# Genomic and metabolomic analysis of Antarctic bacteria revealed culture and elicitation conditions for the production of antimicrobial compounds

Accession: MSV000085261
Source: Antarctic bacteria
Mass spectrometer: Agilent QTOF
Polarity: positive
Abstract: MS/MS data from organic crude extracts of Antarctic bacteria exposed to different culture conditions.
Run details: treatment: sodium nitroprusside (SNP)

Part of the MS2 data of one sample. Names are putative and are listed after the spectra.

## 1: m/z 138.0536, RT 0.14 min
53.0358:4 55.9354:7 56.0453:7 65.0394:14[C5H5+ (loss of C2H3NO2)] 66.0332:2[C4H4N+ (loss of C3H4O2)] 68.0543:8 70.0636:6 72.9349:5 77.0390:3[C6H5+ (loss of CH3NO2)] 78.0336:15[C5H4N+ (loss of C2H4O2)] 79.0425:4 81.0543:11 81.9357:25 84.0788:2 92.0477:50[C6H6N+ (loss of CH2O2)] 94.0649:53[C6H8N+ (loss of CO2)] 95.0570:9 96.0794:9 96.9199:4 105.0191:3 110.0653:3 120.9485:5 121.9517:3 122.9479:4 138.0546:100[C7H8NO2+ (precursor)]
## 2: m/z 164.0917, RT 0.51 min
52.9373:1 53.0379:1[C4H5+ (loss of C3H5N5)] 57.0441:2[C2H5N2+ (loss of C5H5N3)] 71.0613:5[C3H7N2+ (loss of C4H3N3)] 83.0483:1 92.0207:3 93.0322:1 94.0398:4[C4H4N3+ (loss of C3H6N2)] 95.0569:1 96.0527:1 102.0466:1 106.0392:1[C5H4N3+ (loss of C2H6N2)] 106.0610:1 108.0568:4[C5H6N3+ (loss of C2H4N2)] 110.0682:2 119.0306:2 120.0493:2 121.0493:14[C5H5N4+ (loss of C2H5N)] 122.0560:1 123.0642:5 135.0674:2[C6H7N4+ (loss of CH3N)] 136.0578:1 137.0804:2[C6H9N4+ (loss of HCN)] 138.0930:2 148.0686:1 149.0675:6 150.0654:1 162.0765:4 164.0925:100[C7H10N5+ (precursor)]
## 3: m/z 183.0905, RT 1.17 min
53.0383:7[C4H5+ (loss of C8H6N2)] 55.0540:10[C4H7+ (loss of C8H4N2)] 67.0431:8 68.0488:23[C4H6N+ (loss of C8H5N)] 70.0638:55 72.0802:6 89.0381:13[C7H5+ (loss of C5H6N2)] 115.0537:100[C9H7+ (loss of C3H4N2)] 116.0570:14 127.0501:9 129.0446:9[C8H5N2+ (loss of C4H6)] 140.0443:7 142.0608:17 168.0649:16 181.0788:4 183.0895:19[C12H11N2+ (precursor)]
## 4: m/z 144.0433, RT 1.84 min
56.0510:4 58.0657:11 63.0231:38[C5H3+ (loss of C4H3NO)] 75.0249:5 89.0385:100[C7H5+ (loss of C2HNO)] 90.0359:11 108.9778:5 116.0491:8[C8H6N+ (loss of CO)] 117.0512:4
## 5: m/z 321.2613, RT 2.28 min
57.0686:21[C4H9+] 58.0757:6 61.0295:22[C2H5O2+] 63.0444:12[C2H7O2+] 71.0849:40[C5H11+] 85.1009:40[C6H13+] 89.0601:100 133.0855:13 134.0925:5 151.0944:12[C6H15O4+ (loss of C11H22O)] 177.1183:11 283.1489:7

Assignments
1 (138.0536): Composition C7H8NO2+; not identified further. Estimated probability 1.00.
2 (164.0917): Composition C7H10N5+; not identified further. Estimated probability 0.99.
3 (183.0905): C12H11N2+; most likely C12H10N2 as [M+H]+. No structure assigned. Estimated probability 0.95.
Possible structures for C12H10N2 [M+H]+ (probability): Harman, Cc1nccc2c1[nH]c1ccccc12 (0.17); none of these (0.83)
4 (144.0433): Composition C9H6NO+; not identified further.
5 (321.2613): C17H37O5+; most likely C17H36O5 as [M+H]+. No structure assigned.
Possible structures for C17H36O5 [M+H]+ (probability): 2-[2-[2-(2-nonoxyethoxy)ethoxy]ethoxy]ethanol, CCCCCCCCCOCCOCCOCCOCCO (0.30); 2-[2-[2-[2-(7-methyloctoxy)ethoxy]ethoxy]ethoxy]ethanol, CC(C)CCCCCCOCCOCCOCCOCCO (0.04); none of these (0.66)
